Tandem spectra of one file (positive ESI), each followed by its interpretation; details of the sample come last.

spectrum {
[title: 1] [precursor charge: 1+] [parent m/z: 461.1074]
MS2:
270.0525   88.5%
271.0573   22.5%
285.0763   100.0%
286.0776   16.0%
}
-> C22H21O11+; most likely C22H20O11 as [M+H]+. No structure assigned. It comes off at 2.6 min.
Assigned peaks: m/z 285.0763 C16H13O5+

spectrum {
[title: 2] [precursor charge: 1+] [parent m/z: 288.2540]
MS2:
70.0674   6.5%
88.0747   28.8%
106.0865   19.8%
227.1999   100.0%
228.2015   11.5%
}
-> Lauryl diethanolamide, CCCCCCCCCCCC(=O)N(CCO)CCO or a close isomer (C16H33NO3, [M+H]+). Class: Fatty Acyls. It comes off at 3.2 min.
Possible structures for C16H33NO3 [M+H]+ (probability): Lauryl diethanolamide, CCCCCCCCCCCC(=O)N(CCO)CCO: 15%; something else: 85%
Assigned peaks: m/z 227.1999 C14H27O2+; m/z 106.0865 C4H12NO2+; m/z 88.0747 C4H10NO+

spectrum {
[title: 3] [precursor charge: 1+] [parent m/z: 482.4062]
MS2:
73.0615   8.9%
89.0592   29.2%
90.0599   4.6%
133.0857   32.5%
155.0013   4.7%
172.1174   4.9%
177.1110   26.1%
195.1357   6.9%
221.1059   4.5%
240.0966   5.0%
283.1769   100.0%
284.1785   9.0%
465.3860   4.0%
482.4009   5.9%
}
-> C25H56NO7+; most likely C25H52O7 as [M+NH4]+. No structure assigned. Class: Organooxygen compounds. It comes off at 4.4 min.
Possible structures for C25H52O7 [M+NH4]+ (probability): CCCCCCCCCCCCCOCCOCCOCCOCCOCCOCCO: 50%; something else: 50%
Assigned peaks: m/z 482.4009 precursor; m/z 283.1769 C12H27O7+; m/z 195.1357 C12H19O2+

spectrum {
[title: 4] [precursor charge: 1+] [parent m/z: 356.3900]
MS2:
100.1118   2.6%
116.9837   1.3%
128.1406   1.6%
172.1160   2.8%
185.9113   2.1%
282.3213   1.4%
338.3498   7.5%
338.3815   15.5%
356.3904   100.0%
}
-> Ion formula C23H50NO+; adduct and structure open. It comes off at 5.1 min.
Possible structures for C23H49NO [M+H]+ (probability): 18-(pentylamino)octadecan-7-ol, CCCCCCC(O)CCCCCCCCCCCNCCCCC: 22%; something else: 78%
Assigned peaks: m/z 356.3904 precursor; m/z 338.3815 C23H48N+; m/z 100.1118 C6H14N+

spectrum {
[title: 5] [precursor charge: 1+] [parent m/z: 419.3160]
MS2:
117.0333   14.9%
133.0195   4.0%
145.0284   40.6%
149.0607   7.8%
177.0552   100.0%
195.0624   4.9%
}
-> C26H43O4+; most likely C26H42O4 as [M+H]+. No structure assigned. Class: Cinnamic acids and derivatives. It comes off at 5.5 min.
Possible structures for C26H42O4 [M+H]+ (probability): hexadecyl (E)-3-(4-hydroxy-3-methoxyphenyl)prop-2-enoate, CCCCCCCCCCCCCCCCOC(=O)C=Cc1ccc(O)c(OC)c1: 30%; CCCCCCCCCCCCCC(C)COC(=O)C=Cc1ccc(O)c(OC)c1 (in silico): 5%; something else: 65%
Assigned peaks: m/z 177.0552 C10H9O3+; m/z 149.0607 C9H9O2+; m/z 145.0284 C9H5O2+; m/z 117.0333 C8H5O+

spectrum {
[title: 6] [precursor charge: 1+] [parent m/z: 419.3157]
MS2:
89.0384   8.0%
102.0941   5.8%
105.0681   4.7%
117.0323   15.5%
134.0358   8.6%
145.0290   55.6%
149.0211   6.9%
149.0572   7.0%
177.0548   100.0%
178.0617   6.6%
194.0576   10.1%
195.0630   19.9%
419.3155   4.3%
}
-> C26H43O4+; most likely C26H42O4 as [M+H]+. No structure assigned. Class: Cinnamic acids and derivatives. It comes off at 5.5 min.
Possible structures for C26H42O4 [M+H]+ (probability): hexadecyl (E)-3-(4-hydroxy-3-methoxyphenyl)prop-2-enoate, CCCCCCCCCCCCCCCCOC(=O)C=Cc1ccc(O)c(OC)c1: 30%; CCCCCCCCCCCCCC(C)COC(=O)C=Cc1ccc(O)c(OC)c1 (in silico): 5%; something else: 65%
Assigned peaks: m/z 419.3155 precursor; m/z 195.0630 C10H11O4+; m/z 177.0548 C10H9O3+; m/z 145.0290 C9H5O2+; m/z 117.0323 C8H5O+; m/z 105.0681 C8H9+; m/z 89.0384 C7H5+

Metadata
MS platform: Maxis II HD Bruker q-TOF
Study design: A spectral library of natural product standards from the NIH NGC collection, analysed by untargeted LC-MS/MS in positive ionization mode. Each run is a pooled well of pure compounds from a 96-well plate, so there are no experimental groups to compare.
Run type: standard
Material: cyclohexane-1,2,3,4,5,6-hexol
Study: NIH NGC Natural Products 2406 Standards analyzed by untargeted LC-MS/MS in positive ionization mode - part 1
